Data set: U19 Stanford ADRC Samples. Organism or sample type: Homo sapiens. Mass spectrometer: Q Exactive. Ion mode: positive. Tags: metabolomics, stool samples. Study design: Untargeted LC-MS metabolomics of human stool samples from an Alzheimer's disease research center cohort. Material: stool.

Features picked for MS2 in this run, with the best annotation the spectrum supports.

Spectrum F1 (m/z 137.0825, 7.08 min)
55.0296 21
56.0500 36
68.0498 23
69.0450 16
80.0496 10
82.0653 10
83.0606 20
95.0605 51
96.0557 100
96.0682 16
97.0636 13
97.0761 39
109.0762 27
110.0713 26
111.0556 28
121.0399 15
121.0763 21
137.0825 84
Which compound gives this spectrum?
Main product ions: 96.0557 C4H6N3+, 95.0605 C5H7N2+. Ion formula C6H9N4+; adduct and structure open.

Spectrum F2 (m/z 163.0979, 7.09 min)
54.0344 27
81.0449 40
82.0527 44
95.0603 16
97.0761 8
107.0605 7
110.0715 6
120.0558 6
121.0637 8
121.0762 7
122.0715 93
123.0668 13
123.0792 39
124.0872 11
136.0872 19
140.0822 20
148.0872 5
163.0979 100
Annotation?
Fragment formulas: 122.0715 C6H8N3+, 81.0449 C4H5N2+. Ion formula C8H11N4+; adduct and structure open.

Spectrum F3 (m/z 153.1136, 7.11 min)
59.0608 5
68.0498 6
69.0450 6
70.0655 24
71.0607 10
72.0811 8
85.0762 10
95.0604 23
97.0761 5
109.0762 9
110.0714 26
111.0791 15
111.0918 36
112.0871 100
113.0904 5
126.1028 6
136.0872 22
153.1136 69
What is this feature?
Ion formula C7H13N4+; adduct and structure open.

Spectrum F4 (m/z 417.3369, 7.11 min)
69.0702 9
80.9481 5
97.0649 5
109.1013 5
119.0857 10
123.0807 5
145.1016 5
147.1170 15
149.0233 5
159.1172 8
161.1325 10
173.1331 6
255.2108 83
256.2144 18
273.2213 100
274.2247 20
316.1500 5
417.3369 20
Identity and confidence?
Fragments: 273.2213 C19H29O+, 255.2108 C19H27+. [M+H]+ of C27H44O3. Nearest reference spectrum Tigogenin, CC1CCC2(OC1)OC1CC3C4CCC5CC(O)CCC5(C)C4CCC3(C)C1C2C; the fit is partial, so an isomer is as likely. Class: Lipids and lipid-like molecules / Prenol lipids.

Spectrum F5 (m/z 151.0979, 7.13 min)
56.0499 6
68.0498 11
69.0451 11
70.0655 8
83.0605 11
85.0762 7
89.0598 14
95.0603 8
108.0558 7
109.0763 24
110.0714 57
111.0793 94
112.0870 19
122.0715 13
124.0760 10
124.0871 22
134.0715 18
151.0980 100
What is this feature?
Peaks explained: 124.0871 C6H10N3+, 112.0870 C5H10N3+, 110.0714 C5H8N3+, 109.0763 C6H9N2+. Ion formula C7H11N4+; adduct and structure open.

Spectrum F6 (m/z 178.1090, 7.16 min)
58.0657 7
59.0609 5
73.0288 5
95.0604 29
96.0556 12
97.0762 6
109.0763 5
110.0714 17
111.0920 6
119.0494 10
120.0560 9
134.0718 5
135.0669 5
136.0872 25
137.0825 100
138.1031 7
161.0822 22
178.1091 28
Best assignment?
Main product ions: 161.0822 C8H9N4+, 137.0825 C6H9N4+, 136.0872 C7H10N3+, 95.0604 C5H7N2+. Ion formula C8H12N5+; adduct and structure open.

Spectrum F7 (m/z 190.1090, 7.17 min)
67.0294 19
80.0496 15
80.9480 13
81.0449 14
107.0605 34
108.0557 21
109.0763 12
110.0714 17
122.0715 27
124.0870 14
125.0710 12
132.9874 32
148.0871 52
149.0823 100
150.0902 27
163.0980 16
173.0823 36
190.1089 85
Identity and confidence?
Fragment formulas: 173.0823 C9H9N4+, 149.0823 C7H9N4+, 148.0871 C8H10N3+, 122.0715 C6H8N3+, 108.0557 C5H6N3+, 107.0605 C6H7N2+. Ion formula C9H12N5+; adduct and structure open.

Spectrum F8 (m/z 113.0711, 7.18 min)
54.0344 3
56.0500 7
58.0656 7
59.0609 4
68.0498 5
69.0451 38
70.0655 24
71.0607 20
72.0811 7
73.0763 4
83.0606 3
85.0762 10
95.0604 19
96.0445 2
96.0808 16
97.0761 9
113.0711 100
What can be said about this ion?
Peaks explained: 95.0604 C5H7N2+, 85.0762 C4H9N2+, 71.0607 C3H7N2+, 70.0655 C4H8N+, 69.0451 C3H5N2+, 56.0500 C3H6N+. Ion C5H9N2O+, likely [M+H]+ of C5H8N2O; structure open.
Ranked candidates for C5H8N2O [M+H]+: OCCn1ccnc1 0.25; something else 0.75

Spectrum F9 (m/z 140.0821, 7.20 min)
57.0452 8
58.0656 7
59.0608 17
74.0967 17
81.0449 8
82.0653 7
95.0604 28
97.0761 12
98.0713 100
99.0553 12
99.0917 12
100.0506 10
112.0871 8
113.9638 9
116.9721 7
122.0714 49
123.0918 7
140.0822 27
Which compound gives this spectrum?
Main product ions: 122.0714 C6H8N3+, 98.0713 C4H8N3+, 95.0604 C5H7N2+, 59.0608 C2H7N2+. Ion C6H10N3O+, likely [M+H]+ of C6H9N3O; structure open.

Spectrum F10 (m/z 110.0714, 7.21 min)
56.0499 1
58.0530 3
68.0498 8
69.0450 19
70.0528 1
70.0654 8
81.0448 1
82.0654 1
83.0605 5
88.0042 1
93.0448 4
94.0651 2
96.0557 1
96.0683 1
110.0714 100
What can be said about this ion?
Fragment formulas: 70.0654 C4H8N+, 69.0450 C3H5N2+. Ion formula C5H8N3+; adduct and structure open.

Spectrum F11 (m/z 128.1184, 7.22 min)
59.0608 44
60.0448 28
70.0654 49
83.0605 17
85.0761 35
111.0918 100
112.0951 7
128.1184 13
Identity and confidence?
Fragment formulas: 111.0918 C6H11N2+, 85.0761 C4H9N2+, 70.0654 C4H8N+, 59.0608 C2H7N2+. Ion formula C6H14N3+; adduct and structure open.
Ranked candidates for C6H13N3 [M+H]+: 2-(2-methyl-4,5-dihydroimidazol-1-yl)ethanamine, CC1=NCCN1CCN 0.10; something else 0.90

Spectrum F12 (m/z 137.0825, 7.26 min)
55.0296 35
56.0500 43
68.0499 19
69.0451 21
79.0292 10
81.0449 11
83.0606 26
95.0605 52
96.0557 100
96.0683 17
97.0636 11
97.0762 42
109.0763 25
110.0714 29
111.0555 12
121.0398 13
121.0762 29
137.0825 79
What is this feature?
Main product ions: 96.0557 C4H6N3+, 95.0605 C5H7N2+, 56.0500 C3H6N+. Ion formula C6H9N4+; adduct and structure open.
